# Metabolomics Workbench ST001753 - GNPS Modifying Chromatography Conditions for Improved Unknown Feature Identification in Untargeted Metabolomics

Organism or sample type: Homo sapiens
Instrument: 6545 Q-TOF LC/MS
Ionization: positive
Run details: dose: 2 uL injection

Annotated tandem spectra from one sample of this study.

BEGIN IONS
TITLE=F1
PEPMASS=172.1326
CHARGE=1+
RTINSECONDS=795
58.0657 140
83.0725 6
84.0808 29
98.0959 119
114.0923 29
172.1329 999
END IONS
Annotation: Likely formula C9H17NO2 ([M+H]+, ion C9H18NO2+).
Candidates for C9H17NO2 [M+H]+, with the chance of each: ethyl (3S)-1-methylpiperidine-3-carboxylate, CCOC(=O)C1CCCN(C)C1 27%; other 73%
Peaks: 58.0657 = C3H8N+; 84.0808 = C5H10N+ (C4H8O2 lost); 98.0959 = C6H12N+ (C3H6O2 lost); 172.1329 = C9H18NO2+ precursor

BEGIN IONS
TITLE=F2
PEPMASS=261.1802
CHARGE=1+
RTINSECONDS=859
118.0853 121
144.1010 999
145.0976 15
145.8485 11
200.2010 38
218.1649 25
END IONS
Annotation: The ion is C12H25N2O4+.
Peaks: 118.0853 = C5H12NO2+; 144.1010 = C7H14NO2+

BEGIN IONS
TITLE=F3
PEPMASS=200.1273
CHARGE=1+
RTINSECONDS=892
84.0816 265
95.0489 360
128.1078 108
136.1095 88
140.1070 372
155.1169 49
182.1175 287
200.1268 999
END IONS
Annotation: The ion is C10H18NO3+.
Peaks: 84.0816 = C5H10N+; 95.0489 = C6H7O+; 140.1070 = C8H14NO+ (C2H4O2 lost); 182.1175 = C10H16NO2+ (H2O lost); 200.1268 = C10H18NO3+ precursor

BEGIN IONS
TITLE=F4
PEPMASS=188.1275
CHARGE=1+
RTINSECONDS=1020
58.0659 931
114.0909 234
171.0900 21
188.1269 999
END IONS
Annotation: The ion is C9H18NO3+.
Peaks: 58.0659 = C3H8N+; 114.0909 = C6H12NO+ (C3H6O2 lost); 188.1269 = C9H18NO3+ precursor

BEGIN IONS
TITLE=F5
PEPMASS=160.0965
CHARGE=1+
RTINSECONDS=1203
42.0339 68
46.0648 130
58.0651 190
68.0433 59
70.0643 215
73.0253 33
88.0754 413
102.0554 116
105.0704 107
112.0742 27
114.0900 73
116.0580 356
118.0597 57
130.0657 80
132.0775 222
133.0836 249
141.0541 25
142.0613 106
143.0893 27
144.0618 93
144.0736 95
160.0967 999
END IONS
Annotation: The ion is C7H14NO3+.
Peaks: 42.0339 = C2H4N+; 46.0648 = C2H8N+; 58.0651 = C3H8N+; 70.0643 = C4H8N+ (C3H6O3 lost); 88.0754 = C4H10NO+ (C3H4O2 lost); 102.0554 = C4H8NO2+ (C3H6O lost); 160.0967 = C7H14NO3+ precursor

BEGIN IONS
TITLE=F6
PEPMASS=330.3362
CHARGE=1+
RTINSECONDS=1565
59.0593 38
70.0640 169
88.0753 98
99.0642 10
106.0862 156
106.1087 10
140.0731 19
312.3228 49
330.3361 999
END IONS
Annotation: The ion is C20H44NO2+.

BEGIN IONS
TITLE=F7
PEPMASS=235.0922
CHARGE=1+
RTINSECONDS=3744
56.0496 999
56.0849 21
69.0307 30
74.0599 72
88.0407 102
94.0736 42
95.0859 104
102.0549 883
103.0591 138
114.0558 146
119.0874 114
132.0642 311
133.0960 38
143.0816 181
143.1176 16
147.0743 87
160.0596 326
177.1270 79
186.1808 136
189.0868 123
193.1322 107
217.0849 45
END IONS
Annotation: Likely formula C8H14N2O6 ([M+H]+, ion C8H15N2O6+). Likely class: Carboxylic acids and derivatives.
Candidates for C8H14N2O6 [M+H]+, with the chance of each: Ethylenediaminetriacetic acid, O=C(O)CNCCN(CC(=O)O)CC(=O)O 53%; other 47%
Peaks: 56.0496 = C3H6N+; 74.0599 = C3H8NO+; 95.0859 = C7H11+; 102.0549 = C4H8NO2+; 143.0816 = C6H11N2O2+ (C2H4O4 lost); 160.0596 = C6H10NO4+ (C2H5NO2 lost); 189.0868 = C7H13N2O4+ (CH2O2 lost)

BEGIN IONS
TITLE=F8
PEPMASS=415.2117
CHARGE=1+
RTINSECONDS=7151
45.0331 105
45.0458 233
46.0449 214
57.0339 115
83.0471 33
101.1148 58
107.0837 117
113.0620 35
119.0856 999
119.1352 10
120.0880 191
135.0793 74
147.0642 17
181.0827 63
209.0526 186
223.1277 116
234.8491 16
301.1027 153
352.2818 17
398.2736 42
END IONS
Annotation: The ion is C24H31O6+.
Peaks: 45.0331 = C2H5O+; 57.0339 = C3H5O+; 119.0856 = C9H11+; 135.0793 = C9H11O+
